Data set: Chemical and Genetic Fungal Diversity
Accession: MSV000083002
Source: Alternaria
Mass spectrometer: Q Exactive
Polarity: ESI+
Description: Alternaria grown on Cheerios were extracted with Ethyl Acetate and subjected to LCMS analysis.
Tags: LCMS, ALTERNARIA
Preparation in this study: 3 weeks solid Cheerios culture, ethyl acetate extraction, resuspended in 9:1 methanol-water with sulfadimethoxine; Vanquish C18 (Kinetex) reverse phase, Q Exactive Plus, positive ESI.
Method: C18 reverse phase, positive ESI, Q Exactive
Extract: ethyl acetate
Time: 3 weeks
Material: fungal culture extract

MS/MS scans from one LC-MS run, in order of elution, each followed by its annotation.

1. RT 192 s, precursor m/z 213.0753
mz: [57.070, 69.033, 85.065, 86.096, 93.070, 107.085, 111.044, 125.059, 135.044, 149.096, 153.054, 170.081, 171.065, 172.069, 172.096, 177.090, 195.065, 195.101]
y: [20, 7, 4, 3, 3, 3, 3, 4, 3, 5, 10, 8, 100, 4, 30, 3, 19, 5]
ann: ["C4H9+", "C4H5O+", "C5H9O+", null, null, null, null, null, null, null, "C8H9O3+", null, "C8H11O4+", null, null, null, "C10H11O4+", null]
Result: Ion C10H13O5+, likely [M+H]+ of C10H12O5; structure open.

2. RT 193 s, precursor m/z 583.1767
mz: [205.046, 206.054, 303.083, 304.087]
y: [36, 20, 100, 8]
ann: ["C9H10NaO4+", "C9H11NaO4+•", "C14H16NaO6+", null]
Result: The ion is C28H32NaO12+.

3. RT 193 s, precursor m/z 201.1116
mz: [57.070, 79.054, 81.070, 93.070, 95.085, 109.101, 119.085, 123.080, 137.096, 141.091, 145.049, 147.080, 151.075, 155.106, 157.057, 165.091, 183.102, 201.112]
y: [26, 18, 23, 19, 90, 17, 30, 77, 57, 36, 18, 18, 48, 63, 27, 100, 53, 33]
ann: ["C4H9+", "C6H7+", "C6H9+", "C7H9+", "C7H11+", "C8H13+", "C9H11+", "C8H11O+", "C9H13O+", "C8H13O2+", "C6H9O4+", "C10H11O+", "C9H11O2+", "C9H15O2+", null, "C10H13O2+", "C10H15O3+", "precursor"]
Result: The ion is C10H17O4+.

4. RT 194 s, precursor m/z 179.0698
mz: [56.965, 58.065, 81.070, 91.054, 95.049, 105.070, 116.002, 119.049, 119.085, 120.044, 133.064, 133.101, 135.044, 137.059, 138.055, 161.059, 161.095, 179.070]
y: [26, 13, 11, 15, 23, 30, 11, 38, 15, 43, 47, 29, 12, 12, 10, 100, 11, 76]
ann: [null, null, "C6H9+", "C7H7+", "C6H7O+", "C8H9+", null, "C8H7O+", null, null, "C9H9O+", null, "C8H7O2+", "C8H9O2+", null, "C10H9O2+", null, "precursor"]
Result: The ion is C10H11O3+. May be an in-source fragment.

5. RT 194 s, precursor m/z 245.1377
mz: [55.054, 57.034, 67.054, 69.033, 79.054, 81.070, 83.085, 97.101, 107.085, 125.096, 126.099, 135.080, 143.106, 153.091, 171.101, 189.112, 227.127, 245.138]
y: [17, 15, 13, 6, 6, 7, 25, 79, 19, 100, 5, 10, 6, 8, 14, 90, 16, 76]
ann: ["C4H7+", "C3H5O+", "C5H7+", "C4H5O+", "C6H7+", "C6H9+", "C6H11+", "C7H13+", "C8H11+", "C8H13O+", null, "C9H11O+", null, "C9H13O2+", "C9H15O3+", "C9H17O4+", null, "precursor"]
Result: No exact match. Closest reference: Diethyl 2-methyl-3-oxosuccinate, CCOC(=O)C(=O)C(C)C(=O)OCC ([M+H]+ 203.0914), shifted by +42.0470 (+C3H6). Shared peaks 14, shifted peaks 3. Formula C12H20O5, [M+H]+. The scaffold is a hypothesis.

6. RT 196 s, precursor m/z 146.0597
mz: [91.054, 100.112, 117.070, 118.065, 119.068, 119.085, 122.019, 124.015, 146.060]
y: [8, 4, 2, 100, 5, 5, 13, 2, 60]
ann: ["C7H7+", null, null, "C8H8N+", null, null, null, null, "precursor"]
Result: The ion is C9H8NO+. Class: Indoles and derivatives.

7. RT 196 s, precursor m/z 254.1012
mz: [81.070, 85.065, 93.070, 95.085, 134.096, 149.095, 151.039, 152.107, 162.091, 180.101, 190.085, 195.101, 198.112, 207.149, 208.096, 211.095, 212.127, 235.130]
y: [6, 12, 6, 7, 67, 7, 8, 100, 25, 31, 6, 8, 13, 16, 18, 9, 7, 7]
ann: ["C6H9+", "C5H9O+", "C7H9+", "C7H11+", "C9H12N+", "C10H13O+", "C8H7O3+", "C9H14NO+", "C10H12NO+", "C10H14NO2+", null, "C11H15O3+", "C10H16NO3+", null, "C11H14NO3+", "C11H15O4+", null, null]
Result: The ion is C12H16NO5+.

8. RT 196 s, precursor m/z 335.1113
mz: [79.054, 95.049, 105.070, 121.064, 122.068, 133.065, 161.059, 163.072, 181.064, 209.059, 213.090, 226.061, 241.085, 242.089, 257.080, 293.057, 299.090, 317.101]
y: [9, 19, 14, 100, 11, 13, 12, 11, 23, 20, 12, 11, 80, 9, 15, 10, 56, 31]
ann: ["C6H7+", "C6H7O+", "C8H9+", "C8H9O+", null, "C9H9O+", "C10H9O2+", null, "C13H9O+", "C14H9O2+", "C14H13O2+", "C14H10O3+•", "C15H13O3+", null, "C15H13O4+", null, "C17H15O5+", "C17H17O6+"]
Result: Ion C17H19O7+, likely [M+H]+ of C17H18O7; structure open.
